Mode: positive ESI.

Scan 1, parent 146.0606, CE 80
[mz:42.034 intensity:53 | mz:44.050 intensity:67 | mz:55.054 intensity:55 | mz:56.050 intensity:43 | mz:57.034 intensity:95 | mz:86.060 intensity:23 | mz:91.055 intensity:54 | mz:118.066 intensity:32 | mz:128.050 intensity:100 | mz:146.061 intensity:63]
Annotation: The ion is C9H8NO+. (p = 1.00).
Peak assignments: 42.034 C2H4N+ (C7H4O lost); 57.034 C3H5O+ (C6H3N lost); 91.055 C7H7+ (C2HNO lost); 118.066 C8H8N+ (CO lost); 128.050 C9H6N+ (H2O lost); 146.061 precursor

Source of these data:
Mass spectrometer: Thermo Orbitrap Exploris 480
Extract: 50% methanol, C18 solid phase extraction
Clinical group: ME/CFS patient
Material: feces
Sample metadata: condition: MECFS; sample source: Fecal sample; chromatography: Reversed phase; CORTECS UPLC T3 (50 x 2.1mm, 1.6um)
Data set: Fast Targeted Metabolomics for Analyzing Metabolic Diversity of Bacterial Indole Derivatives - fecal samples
